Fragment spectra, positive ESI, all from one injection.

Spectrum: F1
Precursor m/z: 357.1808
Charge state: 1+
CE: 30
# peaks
60.0446  2 C2H6NO+
70.0652  4 C4H8N+
72.0807  2 C4H10N+
84.0813  13 C5H10N+
86.0969  8 C5H12N+
116.0709  2 C5H10NO2+
126.0913  2 C7H12NO+
128.1073  1 C7H14NO+
129.1022  1 C6H13N2O+
130.0864  6 C6H12NO2+
186.0915  12 C12H12NO+
196.1445  1
270.1490  2 C17H20NO2+ (loss of C3H5NO2)
311.1747  1 C19H23N2O2+ (loss of CH2O2)
313.1919  3 C19H25N2O2+ (loss of CO2)
315.1706  4 C18H23N2O3+ (loss of C2H2O)
329.2297  1
357.1812  100 C20H25N2O4+ (precursor)
END
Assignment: Ion formula C20H25N2O4+; adduct and structure open. Estimated probability 0.90. Retention time: 359 s.

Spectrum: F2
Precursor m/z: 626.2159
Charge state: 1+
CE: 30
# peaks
70.0652  6 C4H8N+
84.0448  4
84.0811  3
118.0319  3
130.0500  11 C5H8NO3+
147.0588  18 C5H11N2OS+
149.0746  6 C5H13N2OS+
172.0607  3
177.0328  7
181.0451  5
205.0468  5
231.0434  5
250.0686  2
325.0993  7
403.1097  3
421.1229  7
496.1528  100
608.2054  11 C29H33F3N3O6S+ (loss of H2O)
END
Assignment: Formula C29H34F3N3O7S ([M+H]+), rings plus double bonds: 13. No structure assigned. Retention time: 359 s.

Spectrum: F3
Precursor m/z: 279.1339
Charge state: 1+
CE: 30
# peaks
72.0809  25 C4H10N+
82.0657  24 C5H8N+
84.0813  34 C5H10N+
86.0965  13 C5H12N+
120.0808  23 C8H10N+
122.0602  26 C7H8NO+
128.0705  13 C6H10NO2+
130.0859  12 C6H12NO2+
134.0963  17 C9H12N+
146.0963  13 C10H12N+
148.1122  59 C10H14N+
175.1230  68 C11H15N2+
191.1181  22 C11H15N2O+ (loss of C3H4O3)
192.1025  17 C11H14NO2+ (loss of C3H5NO2)
219.1122  19 C12H15N2O2+ (loss of C2H4O2)
237.1236  36 C12H17N2O3+ (loss of C2H2O)
251.1392  15 C13H19N2O3+ (loss of CO)
279.1338  100 C14H19N2O4+ (precursor)
END
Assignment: Tentative composition C14H19N2O4+. Estimated probability 0.52. Retention time: 359 s.

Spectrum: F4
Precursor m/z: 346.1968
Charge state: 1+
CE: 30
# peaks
55.0546  6 C4H7+
56.0498  7 C3H6N+
70.0290  8 C3H4NO+
70.0652  41 C4H8N+
72.0808  97 C4H10N+
84.0813  9 C5H10N+
86.0969  40 C5H12N+
101.0709  8 C4H9N2O+
104.0531  14
110.0711  7 C5H8N3+
129.1024  6 C6H13N2O+
132.1020  18 C6H14NO2+
201.1235  41 C9H17N2O3+
215.1037  17 C9H15N2O4+
215.1391  53 C10H19N2O3+
229.0990  6
247.1289  100 C10H19N2O5+ (loss of C5H9NO)
346.1949  50 C15H28N3O6+ (precursor)
END
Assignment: Likely formula C15H27N3O6 ([M+H]+, ion C15H28N3O6+). Estimated probability 0.94. Retention time: 360 s.
Possible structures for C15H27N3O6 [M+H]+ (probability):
  Val-Asp-Ile, CCC(C)C(NC(=O)C(CC(=O)O)NC(=O)C(N)C(C)C)C(=O)O (0.07)
  Val-Asp-Leu, CC(C)CC(NC(=O)C(CC(=O)O)NC(=O)C(N)C(C)C)C(=O)O (0.06)
  something else (0.87)

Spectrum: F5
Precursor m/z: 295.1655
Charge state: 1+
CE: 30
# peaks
72.0808  3
84.0813  3
86.0968  6 C5H12N+
91.0545  2 C7H7+
96.0447  6
116.0705  2
119.0492  5 C8H7O+
121.0645  3 C8H9O+
132.1025  2 C6H14NO2+
136.0758  100 C8H10NO+
249.1602  3 C14H21N2O2+ (loss of CH2O2)
278.1380  3 C15H20NO4+ (loss of NH3)
295.1653  35 C15H23N2O4+ (precursor)
END
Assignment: H-Tyr-Leu-OH, C15H22N2O4, [M+H]+, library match (level 2). SMILES CC(C)CC(NC(=O)C(N)Cc1ccc(O)cc1)C(=O)O Alternative with the same formula: H-Tyr-Ile-OH (CCC(C)C(NC(=O)C(N)Cc1ccc(O)cc1)C(=O)O). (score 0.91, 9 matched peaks). Retention time: 360 s.

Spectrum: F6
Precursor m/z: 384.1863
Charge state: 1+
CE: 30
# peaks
70.0652  23
72.0808  23
84.0813  16
85.0289  64 C4H5O2+
86.0970  18
97.0289  10 C5H5O2+
99.0442  11 C5H7O2+
103.0391  85 C4H7O3+
110.0716  10
116.0704  9
127.0391  100 C6H7O3+
145.0496  67 C6H9O4+
163.0602  64 C6H11O5+
271.0824  13 C12H15O7+
281.1686  10
289.0923  12 C12H17O8+ (loss of C3H13NO2)
307.1020  32 C12H19O9+ (loss of C3H11NO)
349.1496  11 C15H25O9+ (loss of H2O + NH3)
END
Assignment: Ion formula C15H30NO10+; adduct and structure open. Estimated probability 1.00. Retention time: 361 s.

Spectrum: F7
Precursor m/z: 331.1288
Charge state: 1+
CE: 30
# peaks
70.0652  21 C4H8N+
72.0806  8 C4H10N+
74.0601  19 C3H8NO+
84.0448  10 C4H6NO+
84.0811  21 C5H10N+
86.0969  39 C5H12N+
119.0811  7 C4H11N2O2+
122.0599  19 C7H8NO+
129.1022  12 C6H13N2O+
130.0863  8 C6H12NO2+
140.0707  58 C7H10NO2+
146.0601  22 C9H8NO+
186.0219  12
190.0499  100 C10H8NO3+
192.0658  19 C10H10NO3+
285.0899  25
313.1183  7 C17H17N2O4+ (loss of H2O)
331.1285  35 C17H19N2O5+ (precursor)
END
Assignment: Formula C17H18N2O5 ([M+H]+), rings plus double bonds: 10. No structure assigned. Retention time: 361 s.

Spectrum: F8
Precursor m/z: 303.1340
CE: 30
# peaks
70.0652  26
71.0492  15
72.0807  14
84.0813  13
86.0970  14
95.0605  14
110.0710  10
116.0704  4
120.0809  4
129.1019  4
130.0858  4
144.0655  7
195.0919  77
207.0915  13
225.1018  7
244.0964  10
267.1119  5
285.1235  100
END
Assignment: Unassigned. Retention time: 362 s.

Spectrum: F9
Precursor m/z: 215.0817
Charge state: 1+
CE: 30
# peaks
70.0652  1
169.0761  68 C11H9N2+ (loss of CH2O2)
197.0709  2
215.0816  100 C12H11N2O2+ (precursor)
END
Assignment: Likely formula C12H10N2O2 ([M+H]+, ion C12H11N2O2+). Estimated probability 0.74. Retention time: 363 s.
Possible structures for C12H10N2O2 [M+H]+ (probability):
  4,9-dihydro-3H-pyrido[3,4-b]indole-3-carboxylic acid, O=C(O)C1Cc2c([nH]c3ccccc23)C=N1 (0.16)
  2,3-dihydro-1H-perimidine-2-carboxylic acid, O=C(O)C1Nc2cccc3cccc(c23)N1 (0.03)
  O=C(O)C1=C2N=c3ccccc3=C2CCN1 (in silico) (0.03)
  something else (0.78)

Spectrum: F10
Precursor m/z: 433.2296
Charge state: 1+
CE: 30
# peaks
70.0651  15 C4H8N+
72.0808  31 C4H10N+
74.0599  3
84.0812  6 C5H10N+
86.0969  100 C5H12N+
110.0711  4
116.0704  5 C5H10NO2+
136.0754  3
141.1019  4
181.0496  14 C9H9O4+
187.1078  56 C8H15N2O3+
201.1229  5 C9H17N2O3+
215.1030  42 C9H15N2O4+
219.1342  56 C9H19N2O4+
253.1547  4 C13H21N2O3+
283.1647  15 C14H23N2O4+
328.1863  22 C15H26N3O5+
433.2257  8 C18H33N4O8+ (precursor)
END
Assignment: Likely formula C18H32N4O8 ([M+H]+, ion C18H33N4O8+). Estimated probability 0.98. Retention time: 363 s.
Possible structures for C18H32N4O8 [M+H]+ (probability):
  CCC(C)C(NC(=O)C(NC(=O)C(N)CC(=O)O)C(C)C)C(=O)NC(CO)C(=O)O (in silico) (0.06)
  CC(C)CC(NC(=O)C(NC(=O)C(N)CC(=O)O)C(C)C)C(=O)NC(CO)C(=O)O (in silico) (0.04)
  something else (0.90)

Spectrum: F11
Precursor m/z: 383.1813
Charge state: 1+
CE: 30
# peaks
70.0650  2
84.0812  84 C5H10N+
86.0969  2
116.0708  2
129.1019  3
130.0863  26 C6H12NO2+
147.1129  23 C6H15N2O2+
191.0703  13 C11H11O3+
209.0809  18 C11H13O4+
219.0656  4 C12H11O4+
320.1494  19 C17H22NO5+ (loss of CH5NO2)
365.1732  2
383.1811  100 C18H27N2O7+ (precursor)
END
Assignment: Likely formula C18H26N2O7 ([M+H]+, ion C18H27N2O7+). Estimated probability 0.72. Retention time: 365 s.

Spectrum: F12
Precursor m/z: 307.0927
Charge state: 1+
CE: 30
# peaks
70.0650  12 C4H8N+
84.0814  8 C5H10N+
86.0968  14
130.0652  49 C9H8N+
132.0449  8 C8H6NO+
157.0762  97 C10H9N2+
158.0602  86 C10H8NO+
175.0868  72 C10H11N2O+
201.0663  7 C11H9N2O2+
203.0816  16 C11H11N2O2+
208.9910  7
221.0936  10
243.0768  18 C13H11N2O3+ (loss of CH2O2 + H2O)
245.0928  9 C13H13N2O3+ (loss of CH2O3)
261.0873  100 C13H13N2O4+ (loss of CH2O2)
271.0720  9 C14H11N2O4+ (loss of 2 H2O)
289.0821  47 C14H13N2O5+ (loss of H2O)
307.0935  23 C14H15N2O6+ (precursor)
END
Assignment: Likely formula C14H14N2O6 ([M+H]+, ion C14H15N2O6+). Estimated probability 0.96. Retention time: 366 s.

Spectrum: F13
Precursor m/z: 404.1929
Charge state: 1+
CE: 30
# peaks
70.0653  5 C4H8N+
84.0815  5 C5H10N+
86.0969  7 C5H12N+
110.0714  4 C5H8N3+
115.0866  12 C5H11N2O+
130.0652  5 C9H8N+
132.0809  7 C9H10N+
143.0817  6 C6H11N2O2+
144.0809  19 C10H10N+
159.0918  100 C10H11N2+
170.0603  8 C11H8NO+
187.0868  14 C11H11N2O+
198.0868  7 C8H12N3O3+
203.0814  5 C11H11N2O2+
245.0922  75 C13H13N2O3+
258.1231  5 C14H16N3O2+
262.1187  75 C13H16N3O3+
329.1604  10 C17H21N4O3+ (loss of C2H5NO2)
END
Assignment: Likely formula C19H25N5O5 ([M+H]+, ion C19H26N5O5+). Likely class: Polypeptides. Estimated probability 0.97. Retention time: 366 s.
Possible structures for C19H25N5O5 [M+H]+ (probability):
  CC(N)C(=O)NC(C)C(=O)NC(Cc1c[nH]c2ccccc12)C(=O)NCC(=O)O (in silico) (0.22)
  something else (0.78)

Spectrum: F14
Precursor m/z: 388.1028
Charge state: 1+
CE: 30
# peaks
70.0652  11 C4H8N+
72.0808  11 C4H10N+
84.0813  8 C5H10N+
86.0969  11
129.1021  6
147.0440  6 C9H7O2+
162.0551  100 C9H8NO2+
165.0548  20 C9H9O3+
191.0338  14 C10H7O4+
209.0450  13 C10H9O5+
282.0765  9 C16H12NO4+
306.0760  6 C18H12NO4+ (loss of CH6O4)
310.0733  7
311.0785  7
324.0867  7 C18H14NO5+ (loss of CH2O2 + H2O)
334.0717  9 C19H12NO5+ (loss of 3 H2O)
352.0814  38 C19H14NO6+ (loss of 2 H2O)
370.0919  14 C19H16NO7+ (loss of H2O)
END
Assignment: Likely formula C19H17NO8 ([M+H]+, ion C19H18NO8+). Estimated probability 0.92. Retention time: 367 s.

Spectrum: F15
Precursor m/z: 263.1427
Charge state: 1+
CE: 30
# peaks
56.0498  43 C3H6N+
61.0109  10 C2H5S+
70.0651  3
74.0601  4
86.0968  5 C5H12N+
104.0529  100 C4H10NS+
116.0706  24 C5H10NO2+
120.0808  18 C8H10N+
132.1020  6 C6H14NO2+
198.1120  2
215.1392  9 C10H19N2O3+ (loss of CH4S)
217.1370  4
263.1414  38 C11H23N2O3S+ (precursor)
END
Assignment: Likely formula C11H22N2O3S ([M+H]+, ion C11H23N2O3S+). Estimated probability 0.98. Retention time: 368 s.
Possible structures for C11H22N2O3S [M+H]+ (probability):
  methionylisoleucine, CCC(C)C(NC(=O)C(N)CCSC)C(=O)O (0.30)
  Met-Leu, CSCCC(N)C(=O)NC(CC(C)C)C(=O)O (0.17)
  something else (0.53)

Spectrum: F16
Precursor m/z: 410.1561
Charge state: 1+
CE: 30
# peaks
70.0289  30 C3H4NO+
70.0652  31 C4H8N+
84.0450  32 C4H6NO+
84.0812  34 C5H10N+
86.0970  38 C5H12N+
120.0809  89 C8H10N+
130.0499  76 C5H8NO3+
133.0609  17 C4H9N2O3+
166.0864  99 C9H12NO2+
182.0449  16 C8H8NO4+
186.0916  60 C12H12NO+
232.0971  27 C13H14NO3+
245.0769  46 C9H13N2O6+
295.1288  64 C14H19N2O5+
346.1389  22 C17H20N3O5+ (loss of CH2O2 + H2O)
364.1504  42 C17H22N3O6+ (loss of CH2O2)
392.1435  31
410.1553  100 C18H24N3O8+ (precursor)
END
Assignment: Likely formula C18H23N3O8 ([M+H]+, ion C18H24N3O8+). Estimated probability 1.00. Retention time: 369 s.
Possible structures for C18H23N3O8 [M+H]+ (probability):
  NC(CC(=O)O)C(=O)NC(CCC(=O)NC(Cc1ccccc1)C(=O)O)C(=O)O (in silico) (0.12)
  Asp-Glu-Phe, NC(CC(=O)O)C(=O)NC(CCC(=O)O)C(=O)NC(Cc1ccccc1)C(=O)O (0.04)
  something else (0.84)

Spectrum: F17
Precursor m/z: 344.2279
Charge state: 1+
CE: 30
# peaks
70.0652  41
72.0808  13
84.0812  6
86.0969  68
89.0601  80 C4H9O2+
116.0706  81
132.1020  11
133.0860  53 C6H13O3+
177.1124  18 C8H17O4+
185.0921  23
195.0401  22
201.1235  22
213.0511  16
213.0869  12
229.1181  8
229.1553  7
298.1389  8
327.2014  100 C14H31O8+ (loss of NH3)
END
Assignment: Ion formula C14H34NO8+; adduct and structure open. Estimated probability 1.00. Retention time: 369 s.

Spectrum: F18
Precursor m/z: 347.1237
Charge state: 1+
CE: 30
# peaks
70.0652  5 C4H8N+
86.0969  6 C5H12N+
136.0758  3 C8H10NO+
195.0914  3 C13H11N2+
211.0866  14 C13H11N2O+
221.0715  3 C14H9N2O+
222.0792  2
239.0819  12 C14H11N2O2+
242.1290  3
247.0861  3 C16H11N2O+
265.0977  5 C16H13N2O2+ (loss of CH6O4)
275.0818  4 C17H11N2O2+ (loss of H8O4)
283.1077  9 C16H15N2O3+ (loss of CH2O2 + H2O)
293.0924  16 C17H13N2O3+ (loss of 3 H2O)
301.1184  20 C16H17N2O4+ (loss of CH2O2)
311.1022  22 C17H15N2O4+ (loss of 2 H2O)
329.1133  39 C17H17N2O5+ (loss of H2O)
347.1240  100 C17H19N2O6+ (precursor)
END
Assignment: Likely formula C17H18N2O6 ([M+H]+, ion C17H19N2O6+). Likely class: Harmala alkaloids. Estimated probability 0.96. Retention time: 369 s.
Possible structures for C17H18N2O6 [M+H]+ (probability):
  O=C(O)c1cc2c([nH]c3ccccc32)c(C(O)CC(O)C(O)CO)n1 (in silico) (0.13)
  O=C(O)C(O)CC(O)C(O)C(O)c1nccc2c1[nH]c1ccccc12 (in silico) (0.04)
  something else (0.83)

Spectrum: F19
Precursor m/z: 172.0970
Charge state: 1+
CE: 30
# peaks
84.0813  58 C5H10N+ (loss of C3H4O3)
107.9506  2
126.0914  63 C7H12NO+ (loss of CH2O2)
130.0864  100 C6H12NO2+ (loss of C2H2O)
130.9662  6
148.9773  6
154.0863  9 C8H12NO2+ (loss of H2O)
172.0968  11 C8H14NO3+ (precursor)
END
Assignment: Likely formula C8H13NO3 ([M+H]+, ion C8H14NO3+). Likely class: Carboxylic acids and derivatives. Estimated probability 0.89. Retention time: 370 s.

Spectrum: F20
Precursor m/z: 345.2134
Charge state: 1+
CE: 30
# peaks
70.0652  23 C4H8N+
72.0808  81 C4H10N+
74.0600  7 C3H8NO+
86.0969  28 C5H12N+
87.0558  5 C3H7N2O+
89.0601  12 C4H9O2+
116.0703  8 C5H10NO2+
127.0867  13 C6H11N2O+
132.1019  7 C6H14NO2+
136.0758  7 C8H10NO+
141.1024  19 C7H13N2O+
169.0974  17 C8H13N2O2+
175.1192  13 C6H15N4O2+
186.1238  100 C8H16N3O2+
214.1187  58 C9H16N3O3+
288.2039  7
303.1456  11
328.2065  16
END
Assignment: Likely formula C15H28N4O5 ([M+H]+, ion C15H29N4O5+). Estimated probability 0.95. Retention time: 370 s.
Possible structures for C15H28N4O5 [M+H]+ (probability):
  Asn-Val-Ile, CCC(C)C(NC(=O)C(NC(=O)C(N)CC(N)=O)C(C)C)C(=O)O (0.11)
  Asn-Val-Leu, CC(C)CC(NC(=O)C(NC(=O)C(N)CC(N)=O)C(C)C)C(=O)O (0.05)
  something else (0.84)

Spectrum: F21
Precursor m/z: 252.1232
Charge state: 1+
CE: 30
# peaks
70.0653  2
86.0605  100 C4H8NO+
87.0444  5 C4H7O2+
104.0707  16 C4H10NO2+
104.1071  3
107.0492  32 C7H7O+
116.0707  5 C5H10NO2+
137.0237  2
234.1128  2
252.1212  12 C13H18NO4+ (precursor)
END
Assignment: Likely formula C13H17NO4 ([M+H]+, ion C13H18NO4+). Estimated probability 0.97. Retention time: 370 s.
Possible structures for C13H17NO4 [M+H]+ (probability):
  O=C(O)CCCNC(=O)CCc1ccc(O)cc1 (in silico) (0.21)
  something else (0.79)

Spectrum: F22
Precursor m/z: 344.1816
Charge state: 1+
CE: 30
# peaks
70.0652  48 C4H8N+
72.0808  32 C4H10N+
86.0969  77 C5H12N+
89.0601  83 C4H9O2+
116.0706  100 C5H10NO2+
132.1020  9 C6H14NO2+
133.0860  57 C6H13O3+
175.1185  7
177.1125  20 C8H17O4+
185.0923  15 C8H13N2O3+
195.0403  22
201.1235  31 C9H17N2O3+
213.0506  13 C8H9N2O5+
229.1187  9 C10H17N2O4+
296.1617  11
298.1418  7
327.2014  97
344.1857  9 C15H26N3O6+ (precursor)
END
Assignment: Likely formula C15H25N3O6 ([M+H]+, ion C15H26N3O6+). Estimated probability 0.98. Retention time: 371 s.

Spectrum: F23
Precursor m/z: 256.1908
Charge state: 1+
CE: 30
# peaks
64.0450  1
69.0697  1 C5H9+
70.0651  1 C4H8N+
72.0809  1 C4H10N+
84.0811  1 C5H10N+
86.0967  2 C5H12N+
110.0716  1
136.0614  1
159.0363  1
218.9132  1
220.1696  4 C14H22NO+ (loss of 2 H2O)
227.2126  1
232.9263  1
238.1801  11 C14H24NO2+ (loss of H2O)
239.0909  1
256.1907  100 C14H26NO3+ (precursor)
END
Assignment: Likely formula C14H25NO3 ([M+H]+, ion C14H26NO3+). Estimated probability 0.86. Retention time: 372 s.

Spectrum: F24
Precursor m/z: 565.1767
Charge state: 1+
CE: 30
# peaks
85.0289  5 C4H5O2+
97.0287  3
103.0392  4 C4H7O3+
127.0390  100 C6H7O3+
145.0497  5 C6H9O4+
271.0814  2
433.1343  8 C18H25O12+
END
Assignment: Ion formula C23H33O16+; adduct and structure open. Estimated probability 1.00. Retention time: 372 s.

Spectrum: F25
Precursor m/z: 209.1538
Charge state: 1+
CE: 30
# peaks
55.0546  56 C4H7+
81.0701  10 C6H9+
83.0496  46 C5H7O+
83.0860  40 C6H11+
93.0700  11 C7H9+
107.0853  20 C8H11+
109.1009  19 C8H13+
111.0802  11 C7H11O+ (loss of C6H10O)
121.1008  25 C9H13+ (loss of C4H8O2)
125.0960  14 C8H13O+ (loss of C5H8O)
145.1012  10 C11H13+ (loss of C2H8O2)
149.0961  47 C10H13O+ (loss of C3H8O)
149.1327  12 C11H17+ (loss of C2H4O2)
151.1118  69 C10H15O+ (loss of C3H6O)
167.0699  10
167.1432  100 C11H19O+ (loss of C2H2O)
185.9876  10
209.1528  73 C13H21O2+ (precursor)
END
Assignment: Ion formula C13H21O2+; adduct and structure open. Estimated probability 1.00. Retention time: 372 s.

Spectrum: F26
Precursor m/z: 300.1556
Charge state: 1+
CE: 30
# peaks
70.0651  5 C4H8N+
72.0808  4 C4H10N+
84.0813  3
85.0402  4
86.0968  15 C5H12N+
90.0552  5 C3H8NO2+
109.0287  3
113.1074  2
116.0702  4
120.0811  2
141.1023  42 C7H13N2O+
169.0970  9 C8H13N2O2+
211.1077  100 C10H15N2O3+ (loss of C3H7NO2)
254.1501  3
282.1447  4
300.1557  17 C13H22N3O5+ (precursor)
END
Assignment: Likely formula C13H21N3O5 ([M+H]+, ion C13H22N3O5+). Estimated probability 0.85. Retention time: 372 s.

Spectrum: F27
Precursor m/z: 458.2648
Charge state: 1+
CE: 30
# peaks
70.0652  12 C4H8N+
72.0809  20 C4H10N+
84.0813  10 C5H10N+
86.0968  12 C5H12N+
107.0493  4
116.0705  3
129.1025  9 C6H13N2O+
147.0443  22 C9H7O2+
155.1181  9 C8H15N2O+
176.1067  8 C11H14NO+
204.1020  13 C12H14NO2+
206.1179  25 C12H16NO2+
277.1912  7 C16H25N2O2+
294.2180  13 C16H28N3O2+
303.1705  10 C17H23N2O3+
320.1979  15 C17H26N3O3+
440.2547  100 C25H34N3O4+ (loss of H2O)
458.2620  5 C25H36N3O5+ (precursor)
END
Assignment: Likely formula C25H35N3O5 ([M+H]+, ion C25H36N3O5+). Estimated probability 0.93. Retention time: 373 s.

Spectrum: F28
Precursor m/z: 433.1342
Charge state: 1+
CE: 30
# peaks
85.0288  6 C4H5O2+
97.0286  3
103.0391  5 C4H7O3+
109.0283  3
127.0390  100 C6H7O3+
145.0496  5 C6H9O4+
END
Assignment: Likely formula C18H24O12 ([M+H]+, ion C18H25O12+). Likely class: Saccharolipids. Estimated probability 0.97. Retention time: 373 s.
Possible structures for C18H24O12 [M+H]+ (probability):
  Licoagroside B, Cc1occc(=O)c1OC1OC(COC(=O)CC(C)(O)CC(=O)O)C(O)C(O)C1O (0.30)
  something else (0.70)

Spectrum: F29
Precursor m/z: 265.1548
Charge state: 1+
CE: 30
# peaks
55.0546  6 C4H7+
72.0808  100 C4H10N+ valine immonium
120.0808  7 C8H10N+ phenylalanine immonium
166.0864  16 C9H12NO2+ (loss of C5H9NO)
265.1545  14 C14H21N2O3+ (precursor)
END
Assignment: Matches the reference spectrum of Valylphenylalanine. Formula C14H20N2O3, ion [M+H]+, structure CC(C)C(N)C(=O)NC(Cc1ccccc1)C(=O)O. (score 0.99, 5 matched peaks). Retention time: 375 s.

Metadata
Instrument: Thermo Q Exactive Orbitrap
Study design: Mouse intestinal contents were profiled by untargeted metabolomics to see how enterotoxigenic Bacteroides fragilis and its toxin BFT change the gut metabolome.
Run type: pooled QC
Sample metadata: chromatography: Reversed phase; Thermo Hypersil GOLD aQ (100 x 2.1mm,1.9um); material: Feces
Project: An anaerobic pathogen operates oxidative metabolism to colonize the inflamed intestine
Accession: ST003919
